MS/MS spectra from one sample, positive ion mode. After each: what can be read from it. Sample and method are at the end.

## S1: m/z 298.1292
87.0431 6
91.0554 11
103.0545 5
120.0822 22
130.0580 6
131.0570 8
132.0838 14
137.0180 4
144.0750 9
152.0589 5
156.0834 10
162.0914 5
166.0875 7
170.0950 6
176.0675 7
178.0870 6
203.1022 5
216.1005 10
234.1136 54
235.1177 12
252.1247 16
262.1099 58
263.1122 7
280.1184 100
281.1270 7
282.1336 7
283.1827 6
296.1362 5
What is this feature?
Ion C14H20NO6+, likely [M+H]+ of C14H19NO6; structure open. (p = 0.93). RT = 1.8 min.
Possible structures for C14H19NO6 [M+H]+ (probability): O=C(O)C(Cc1ccccc1)NCC1(O)OCC(O)C1O, p=0.24; O=C(O)C(Cc1ccccc1)NCC(=O)C(O)C(O)CO, p=0.19; none of these, p=0.57

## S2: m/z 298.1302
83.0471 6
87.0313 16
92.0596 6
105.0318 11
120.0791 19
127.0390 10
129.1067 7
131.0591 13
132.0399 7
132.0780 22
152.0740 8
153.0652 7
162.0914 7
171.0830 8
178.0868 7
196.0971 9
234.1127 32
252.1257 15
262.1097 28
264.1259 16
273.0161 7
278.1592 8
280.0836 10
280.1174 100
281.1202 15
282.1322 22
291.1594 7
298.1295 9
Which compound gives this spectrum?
The ion is C14H20NO6+. (p = 0.90). RT = 1.6 min

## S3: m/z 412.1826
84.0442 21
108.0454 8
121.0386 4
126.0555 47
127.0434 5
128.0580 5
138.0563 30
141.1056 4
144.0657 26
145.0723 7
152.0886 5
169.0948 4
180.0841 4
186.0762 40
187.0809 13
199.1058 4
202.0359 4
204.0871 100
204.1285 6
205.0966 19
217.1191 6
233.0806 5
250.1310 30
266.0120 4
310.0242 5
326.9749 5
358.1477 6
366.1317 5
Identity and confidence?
Ion C16H30NO11+, likely [M+H]+ of C16H29NO11; structure open. Class: Organooxygen compounds. (p = 0.93). RT = 1.9 min.
Possible structures for C16H29NO11 [M+H]+ (probability): CCOC1OC(CO)C(O)C(OC2OC(CO)C(O)C(O)C2O)C1NC(C)=O (in silico), p=0.16; CCOC1OC(CO)C(O)C(OC2OC(CO)C(O)C(O)C2NC(C)=O)C1O, p=0.03; none of these, p=0.81

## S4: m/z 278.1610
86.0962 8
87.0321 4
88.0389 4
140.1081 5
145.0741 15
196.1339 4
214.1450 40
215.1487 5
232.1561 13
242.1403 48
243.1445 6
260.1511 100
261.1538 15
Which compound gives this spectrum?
Level 3: related to the [M+H]+ ion of a known compound, CC(C)CC(NC(C=O)C(O)C(O)C(O)CO)C(=O)O, with -O (-15.9949 Da). 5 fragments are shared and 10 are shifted. So [M+H]+ of C12H23NO6. The scaffold is a hypothesis. RT = 1.7 min

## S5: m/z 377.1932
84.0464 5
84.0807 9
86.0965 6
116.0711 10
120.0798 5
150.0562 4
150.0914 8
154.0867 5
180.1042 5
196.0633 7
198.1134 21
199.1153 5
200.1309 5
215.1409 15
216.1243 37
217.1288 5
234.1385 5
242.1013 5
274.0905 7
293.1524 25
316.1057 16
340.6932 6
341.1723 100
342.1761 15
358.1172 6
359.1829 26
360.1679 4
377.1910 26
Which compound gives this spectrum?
Ion C16H29N2O8+, likely [M+H]+ of C16H28N2O8; structure open. (p = 0.94). RT = 2.6 min.
Possible structures for C16H28N2O8 [M+H]+ (probability): CC(C)C(NCC(=O)C(O)C(O)C(O)CO)C(=O)N1CCCC1C(=O)O (in silico), p=0.11; none of these, p=0.89

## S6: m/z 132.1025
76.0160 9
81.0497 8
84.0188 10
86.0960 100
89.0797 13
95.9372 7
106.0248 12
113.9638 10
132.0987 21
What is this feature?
Ion C6H14NO2+, likely [M+H]+ of C6H13NO2; structure open. Class: Carboxylic acids and derivatives. (p = 0.99). RT = 2.0 min.
Possible structures for C6H13NO2 [M+H]+ (probability): Isoleucine, CCC(C)C(N)C(=O)O, p=0.18; Leucine, CC(C)CC(N)C(=O)O, p=0.04; none of these, p=0.78

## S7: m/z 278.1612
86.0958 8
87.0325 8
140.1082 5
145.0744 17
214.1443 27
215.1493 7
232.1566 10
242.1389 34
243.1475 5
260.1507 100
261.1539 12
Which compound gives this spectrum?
Fragments: 260.1507 C12H22NO5+, 242.1389 C12H20NO4+, 232.1566 C11H22NO4+, 214.1443 C11H20NO3+. Ion C12H24NO6+, likely [M+H]+ of C12H23NO6; structure open. (p = 0.98). RT = 2.3 min

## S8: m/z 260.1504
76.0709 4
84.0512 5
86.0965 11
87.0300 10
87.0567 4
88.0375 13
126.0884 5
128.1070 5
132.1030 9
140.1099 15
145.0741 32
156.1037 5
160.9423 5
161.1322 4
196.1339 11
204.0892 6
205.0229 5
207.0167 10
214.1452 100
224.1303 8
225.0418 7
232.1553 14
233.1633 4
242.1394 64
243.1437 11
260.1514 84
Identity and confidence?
Assigned ions: 242.1394 C12H20NO4+, 214.1452 C11H20NO3+. The ion is C12H22NO5+. (p = 1.00). RT = 2.0 min

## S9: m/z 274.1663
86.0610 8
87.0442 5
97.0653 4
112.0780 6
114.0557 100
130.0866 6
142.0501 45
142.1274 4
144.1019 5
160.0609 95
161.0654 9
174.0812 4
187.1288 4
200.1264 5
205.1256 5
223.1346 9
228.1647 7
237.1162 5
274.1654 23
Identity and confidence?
Ion C13H24NO5+, likely [M+H]+ of C13H23NO5; structure open. Class: Carboxylic acids and derivatives. (p = 0.95). RT = 2.8 min.
Possible structures for C13H23NO5 [M+H]+ (probability): CCCCCC(=O)CC(NCCCC(=O)O)C(=O)O (in silico), p=0.21; none of these, p=0.79

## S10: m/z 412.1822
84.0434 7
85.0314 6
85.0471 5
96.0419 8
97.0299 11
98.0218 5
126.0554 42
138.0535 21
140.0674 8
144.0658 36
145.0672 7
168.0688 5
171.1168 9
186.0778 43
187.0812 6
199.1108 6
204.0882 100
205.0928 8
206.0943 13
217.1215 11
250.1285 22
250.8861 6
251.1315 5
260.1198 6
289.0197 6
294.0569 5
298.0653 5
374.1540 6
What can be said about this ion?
Ion C16H30NO11+, likely [M+H]+ of C16H29NO11; structure open. (p = 0.95). RT = 1.8 min.
Possible structures for C16H29NO11 [M+H]+ (probability): CCOC1OC(CO)C(O)C(OC2OC(CO)C(O)C(O)C2O)C1NC(C)=O (in silico), p=0.13; CCOC1OC(CO)C(O)C(OC2OC(CO)C(O)C(O)C2NC(C)=O)C1O, p=0.10; none of these, p=0.77

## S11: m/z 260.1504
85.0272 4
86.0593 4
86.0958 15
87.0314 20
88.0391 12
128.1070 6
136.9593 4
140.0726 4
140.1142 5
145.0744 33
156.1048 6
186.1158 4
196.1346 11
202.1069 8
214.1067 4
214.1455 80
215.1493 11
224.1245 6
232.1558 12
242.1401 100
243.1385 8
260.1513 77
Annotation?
The ion is C12H22NO5+. Class: Carboxylic acids and derivatives. (p = 1.00). RT = 1.9 min

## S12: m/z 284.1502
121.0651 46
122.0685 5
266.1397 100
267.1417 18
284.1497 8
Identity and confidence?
Ion C14H22NO5+, likely [M+H]+ of C14H21NO5; structure open. (p = 0.91). RT = 2.1 min

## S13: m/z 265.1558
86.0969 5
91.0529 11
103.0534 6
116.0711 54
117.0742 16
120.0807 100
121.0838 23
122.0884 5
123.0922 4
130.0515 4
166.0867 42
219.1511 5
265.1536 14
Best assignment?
Ion C14H21N2O3+, likely [M+H]+ of C14H20N2O3; structure open. Class: Carboxylic acids and derivatives. (p = 0.93). RT = 2.7 min.
Possible structures for C14H20N2O3 [M+H]+ (probability): Valylphenylalanine, CC(C)C(N)C(=O)NC(Cc1ccccc1)C(=O)O, p=0.30; none of these, p=0.70

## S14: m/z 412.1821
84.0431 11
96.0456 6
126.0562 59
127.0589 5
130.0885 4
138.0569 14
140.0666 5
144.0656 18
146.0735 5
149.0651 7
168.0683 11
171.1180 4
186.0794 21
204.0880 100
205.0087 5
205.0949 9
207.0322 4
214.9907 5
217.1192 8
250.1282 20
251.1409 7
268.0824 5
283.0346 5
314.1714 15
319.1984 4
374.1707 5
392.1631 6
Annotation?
Assigned ions: 204.0880 C8H14NO5+, 126.0562 C6H8NO2+. Ion C16H30NO11+, likely [M+H]+ of C16H29NO11; structure open. (p = 0.96). RT = 1.8 min.
Possible structures for C16H29NO11 [M+H]+ (probability): CCOC1OC(CO)C(O)C(OC2OC(CO)C(O)C(O)C2NC(C)=O)C1O, p=0.15; none of these, p=0.85

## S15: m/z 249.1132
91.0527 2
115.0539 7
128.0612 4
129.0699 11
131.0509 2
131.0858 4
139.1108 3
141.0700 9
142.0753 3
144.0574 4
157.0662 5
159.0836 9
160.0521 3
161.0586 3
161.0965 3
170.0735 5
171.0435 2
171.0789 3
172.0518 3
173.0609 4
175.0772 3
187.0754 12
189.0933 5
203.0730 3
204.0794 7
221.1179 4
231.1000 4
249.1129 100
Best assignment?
The ion is C14H17O4+. (p = 1.00). RT = 2.9 min

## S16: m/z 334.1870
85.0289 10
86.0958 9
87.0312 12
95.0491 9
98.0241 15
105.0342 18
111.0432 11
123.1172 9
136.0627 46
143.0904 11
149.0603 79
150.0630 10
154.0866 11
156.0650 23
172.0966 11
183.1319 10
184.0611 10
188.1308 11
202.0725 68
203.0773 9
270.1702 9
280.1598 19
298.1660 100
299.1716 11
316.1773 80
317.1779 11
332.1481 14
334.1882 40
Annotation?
Fragments: 316.1773 C15H26NO6+, 298.1660 C15H24NO5+, 202.0725 C8H12NO5+, 149.0603 C9H9O2+. Ion C15H28NO7+; neutral C15H27NO7, RDBE 3; structure open. RT = 2.8 min

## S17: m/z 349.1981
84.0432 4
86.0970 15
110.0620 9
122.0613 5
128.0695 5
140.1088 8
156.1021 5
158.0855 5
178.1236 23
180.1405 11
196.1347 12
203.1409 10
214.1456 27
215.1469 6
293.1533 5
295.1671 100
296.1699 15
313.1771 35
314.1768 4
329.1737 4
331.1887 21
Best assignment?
Ion C15H29N2O7+, likely [M+H]+ of C15H28N2O7; structure open. (p = 0.83). RT = 2.5 min

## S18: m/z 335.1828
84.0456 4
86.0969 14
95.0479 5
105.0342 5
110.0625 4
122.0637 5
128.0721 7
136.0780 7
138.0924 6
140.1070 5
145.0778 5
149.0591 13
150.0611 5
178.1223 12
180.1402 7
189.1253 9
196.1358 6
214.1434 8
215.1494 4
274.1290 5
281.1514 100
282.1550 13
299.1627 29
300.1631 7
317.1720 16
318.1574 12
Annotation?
Tentative composition C14H27N2O7+. (p = 0.51). RT = 2.5 min

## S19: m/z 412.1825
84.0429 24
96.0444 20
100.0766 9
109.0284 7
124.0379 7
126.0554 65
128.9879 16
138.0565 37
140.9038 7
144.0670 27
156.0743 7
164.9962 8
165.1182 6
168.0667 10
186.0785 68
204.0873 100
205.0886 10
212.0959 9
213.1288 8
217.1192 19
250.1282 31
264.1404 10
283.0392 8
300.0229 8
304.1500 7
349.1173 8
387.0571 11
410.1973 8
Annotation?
Main product ions: 204.0873 C8H14NO5+, 138.0565 C7H8NO2+, 126.0554 C6H8NO2+. Ion C16H30NO11+, likely [M+H]+ of C16H29NO11; structure open. Class: Organooxygen compounds. (p = 0.97). RT = 1.8 min.
Possible structures for C16H29NO11 [M+H]+ (probability): CCOC1OC(CO)C(O)C(OC2OC(CO)C(O)C(O)C2O)C1NC(C)=O (in silico), p=0.13; CCOC1OC(CO)C(OC2OC(CO)C(O)C(O)C2O)C(O)C1NC(C)=O (in silico), p=0.03; CCOC1OC(CO)C(O)C(OC2OC(CO)C(O)C(O)C2NC(C)=O)C1O, p=0.03; none of these, p=0.81

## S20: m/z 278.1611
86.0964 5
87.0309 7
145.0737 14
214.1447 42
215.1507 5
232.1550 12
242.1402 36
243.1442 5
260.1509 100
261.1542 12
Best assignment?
Ion C12H24NO6+, likely [M+H]+ of C12H23NO6; structure open. (p = 0.99). RT = 2.3 min

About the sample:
Organism: Homo sapiens
Acquired on: maXis
This injection: cesarean delivery: No; material: stool; extract: 90% ethanol; clinical group: rotavirus vaccine responder; treatment: antibiotic use: Never
Data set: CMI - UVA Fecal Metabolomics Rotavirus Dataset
